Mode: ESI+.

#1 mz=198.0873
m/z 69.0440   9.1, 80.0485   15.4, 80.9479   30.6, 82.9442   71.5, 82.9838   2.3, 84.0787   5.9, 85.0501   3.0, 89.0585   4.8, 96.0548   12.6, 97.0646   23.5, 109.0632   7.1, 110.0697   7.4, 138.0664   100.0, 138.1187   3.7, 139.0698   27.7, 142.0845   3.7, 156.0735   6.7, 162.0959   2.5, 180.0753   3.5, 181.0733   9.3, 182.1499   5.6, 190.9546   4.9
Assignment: C8H12N3O3+; most likely C8H11N3O3 as [M+H]+. No structure assigned. Estimated probability 0.90. RT 2.1 min.
Assigned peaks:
138.0664 = C6H8N3O+ loss of C2H4O2
97.0646 = C6H9O+
96.0548 = C4H6N3+
80.0485 = C5H6N+
69.0440 = C3H5N2+

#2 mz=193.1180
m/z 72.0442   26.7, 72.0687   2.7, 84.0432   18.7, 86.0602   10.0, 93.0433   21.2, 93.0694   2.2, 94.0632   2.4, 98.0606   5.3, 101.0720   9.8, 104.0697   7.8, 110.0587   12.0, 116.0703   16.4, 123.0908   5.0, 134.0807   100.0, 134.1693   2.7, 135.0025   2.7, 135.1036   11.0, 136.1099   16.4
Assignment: C7H17N2O4+; most likely C7H16N2O4 as [M+H]+. No structure assigned. Likely class: Carboxylic acids and derivatives. Estimated probability 0.94. RT 2.2 min.
Assigned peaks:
134.0807 = C5H12NO3+ loss of C2H5NO
116.0703 = C5H10NO2+ loss of C2H7NO2
104.0697 = C4H10NO2+ loss of C3H7NO2
98.0606 = C5H8NO+ loss of C2H9NO3
86.0602 = C4H8NO+
72.0442 = C3H6NO+
Possible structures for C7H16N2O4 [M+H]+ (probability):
NC(=O)CCNC(CO)(CO)CO: 29%
something else: 71%

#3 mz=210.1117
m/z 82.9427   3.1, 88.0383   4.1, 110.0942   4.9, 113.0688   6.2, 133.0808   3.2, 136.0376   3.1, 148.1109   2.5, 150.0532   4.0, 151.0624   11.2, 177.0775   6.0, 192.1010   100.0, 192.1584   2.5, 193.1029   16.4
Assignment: C11H16NO3+; most likely C11H15NO3 as [M+H]+. No structure assigned. Estimated probability 0.97. RT 2.2 min.
Assigned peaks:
192.1010 = C11H14NO2+ loss of H2O
151.0624 = C8H9NO2+•
88.0383 = C3H6NO2+
Possible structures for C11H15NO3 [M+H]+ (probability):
3-(butylamino)-4-hydroxybenzoic acid, CCCCNc1cc(C(=O)O)ccc1O: 15%
something else: 85%

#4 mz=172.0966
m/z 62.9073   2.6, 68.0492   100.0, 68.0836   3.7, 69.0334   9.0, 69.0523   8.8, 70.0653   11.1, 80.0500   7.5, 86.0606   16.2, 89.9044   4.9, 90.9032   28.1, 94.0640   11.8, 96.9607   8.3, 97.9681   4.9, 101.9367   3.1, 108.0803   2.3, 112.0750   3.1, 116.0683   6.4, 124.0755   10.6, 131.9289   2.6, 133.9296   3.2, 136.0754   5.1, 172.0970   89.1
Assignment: The ion is C8H14NO3+. Estimated probability 1.00. RT 2.4 min.
Assigned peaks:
172.0970 = C8H14NO3+ (precursor)
136.0754 = C8H10NO+ loss of 2 H2O
124.0755 = C7H10NO+ loss of CH4O2
94.0640 = C6H8N+ loss of C2H6O3
86.0606 = C4H8NO+ loss of C4H6O2
80.0500 = C5H6N+ loss of C3H8O3
70.0653 = C4H8N+
69.0334 = C4H5O+
68.0492 = C4H6N+

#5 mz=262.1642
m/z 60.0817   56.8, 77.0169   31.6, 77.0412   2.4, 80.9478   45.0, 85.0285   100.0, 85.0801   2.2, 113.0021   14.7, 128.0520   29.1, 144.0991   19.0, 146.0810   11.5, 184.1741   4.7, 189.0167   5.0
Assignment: [M+H]+ of CAR 5:0;O, C12H23NO5 (rule-based lipid annotation). RT 2.5 min.
Assigned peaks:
146.0810 = C6H12NO3+
85.0285 = C4H5O2+

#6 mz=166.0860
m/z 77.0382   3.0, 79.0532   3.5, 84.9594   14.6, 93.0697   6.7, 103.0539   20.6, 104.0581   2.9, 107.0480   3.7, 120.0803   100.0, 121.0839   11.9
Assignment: Level 2: Phenylalanine | C9H11NO2 | [M+H]+ | NC(Cc1ccccc1)C(=O)O. RT 3.5 min.
Assigned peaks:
120.0803 = C8H10N+ phenylalanine immonium
107.0480 = C7H7O+ loss of C2H5NO
103.0539 = C8H7+ loss of CH5NO2
93.0697 = C7H9+ (piece *Cc1ccccc1)
79.0532 = C6H7+ (piece *c1ccccc1)
77.0382 = C6H5+ phenyl

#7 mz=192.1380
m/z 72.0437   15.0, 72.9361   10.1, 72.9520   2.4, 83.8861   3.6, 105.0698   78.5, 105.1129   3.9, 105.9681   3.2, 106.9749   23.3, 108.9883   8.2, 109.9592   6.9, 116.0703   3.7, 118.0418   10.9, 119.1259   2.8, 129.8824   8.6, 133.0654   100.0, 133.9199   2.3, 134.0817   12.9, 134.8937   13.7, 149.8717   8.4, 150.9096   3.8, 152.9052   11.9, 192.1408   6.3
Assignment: The ion is C12H18NO+. Estimated probability 0.96. RT 3.6 min.
Assigned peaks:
133.0654 = C9H9O+ loss of C3H9N
118.0418 = C8H6O+•
105.0698 = C8H9+ loss of C4H9NO
72.0437 = C3H6NO+

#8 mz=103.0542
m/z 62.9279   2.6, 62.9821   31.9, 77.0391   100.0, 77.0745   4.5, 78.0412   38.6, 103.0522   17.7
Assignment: The ion is C8H7+. Estimated probability 0.98. RT 3.7 min.
Assigned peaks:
77.0391 = C6H5+ loss of C2H2

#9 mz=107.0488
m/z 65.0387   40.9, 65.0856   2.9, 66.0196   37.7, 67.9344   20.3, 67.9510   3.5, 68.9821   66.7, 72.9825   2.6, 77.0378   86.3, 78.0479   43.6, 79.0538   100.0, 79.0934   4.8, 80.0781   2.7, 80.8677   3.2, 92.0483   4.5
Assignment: The ion is C7H7O+. Estimated probability 1.00. RT 3.7 min.
Assigned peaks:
79.0538 = C6H7+ loss of CO
77.0378 = C6H5+ loss of CH2O
65.0387 = C5H5+ loss of C2H2O

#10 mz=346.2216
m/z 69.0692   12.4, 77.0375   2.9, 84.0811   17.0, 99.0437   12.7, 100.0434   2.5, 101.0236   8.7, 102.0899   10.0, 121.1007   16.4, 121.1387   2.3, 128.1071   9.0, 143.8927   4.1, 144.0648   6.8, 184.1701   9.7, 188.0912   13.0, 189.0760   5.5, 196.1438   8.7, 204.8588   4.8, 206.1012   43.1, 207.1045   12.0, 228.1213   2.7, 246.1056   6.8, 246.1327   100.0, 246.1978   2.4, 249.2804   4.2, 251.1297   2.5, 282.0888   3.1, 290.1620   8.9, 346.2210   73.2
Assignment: C17H32NO6+; most likely C17H31NO6 as [M+H]+. No structure assigned. Estimated probability 0.92. RT 7.4 min.
Assigned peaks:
346.2210 = C17H32NO6+ (precursor)
246.1327 = C11H20NO5+
206.1012 = C8H16NO5+
189.0760 = C8H13O5+
188.0912 = C8H14NO4+
184.1701 = C11H22NO+
144.0648 = C6H10NO3+
128.1071 = C7H14NO+
121.1007 = C9H13+
101.0236 = C4H5O3+
99.0437 = C5H7O2+
84.0811 = C5H10N+
69.0692 = C5H9+
Possible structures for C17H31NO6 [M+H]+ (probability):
CC1(C)CC(O)CC(C)(C)N1CCOC(=O)CCC(=O)OCCO (in silico): 16%
COC(=O)CC(OCCN1C(C)(C)CC(O)CC1(C)C)C(=O)OC: 5%
something else: 79%

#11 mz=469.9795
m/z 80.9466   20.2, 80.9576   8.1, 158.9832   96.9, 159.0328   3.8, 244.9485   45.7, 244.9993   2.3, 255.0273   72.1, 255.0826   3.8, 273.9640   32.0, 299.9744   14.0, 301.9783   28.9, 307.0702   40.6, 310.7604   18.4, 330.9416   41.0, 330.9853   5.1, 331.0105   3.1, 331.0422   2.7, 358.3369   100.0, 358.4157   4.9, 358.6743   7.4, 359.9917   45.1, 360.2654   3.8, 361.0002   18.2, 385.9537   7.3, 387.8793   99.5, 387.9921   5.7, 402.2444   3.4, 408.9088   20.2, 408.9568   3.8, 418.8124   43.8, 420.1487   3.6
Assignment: Unknown. RT 7.7 min.

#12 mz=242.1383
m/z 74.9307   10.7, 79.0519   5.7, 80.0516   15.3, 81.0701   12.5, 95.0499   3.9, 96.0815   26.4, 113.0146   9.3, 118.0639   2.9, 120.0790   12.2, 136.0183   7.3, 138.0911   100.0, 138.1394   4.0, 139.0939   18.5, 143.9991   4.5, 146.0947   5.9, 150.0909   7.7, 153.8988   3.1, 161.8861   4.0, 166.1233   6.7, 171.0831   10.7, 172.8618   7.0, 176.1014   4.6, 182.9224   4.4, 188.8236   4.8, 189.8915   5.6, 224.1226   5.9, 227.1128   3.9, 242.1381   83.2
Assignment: The ion is C12H20NO4+. Estimated probability 0.94. RT 7.9 min.
Assigned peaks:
242.1381 = C12H20NO4+ (precursor)
150.0909 = C9H12NO+ loss of C3H8O3
138.0911 = C8H12NO+
96.0815 = C6H10N+
81.0701 = C6H9+

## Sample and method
Source: Homo sapiens
Acquired on: 6540 Q-TOF LC/MS
Sample: material: MAIT cells (CD161+ TCR Va7.2+), intracellular extract; time: 16 h; treatment: anti-CD3/CD28 antibodies
Project: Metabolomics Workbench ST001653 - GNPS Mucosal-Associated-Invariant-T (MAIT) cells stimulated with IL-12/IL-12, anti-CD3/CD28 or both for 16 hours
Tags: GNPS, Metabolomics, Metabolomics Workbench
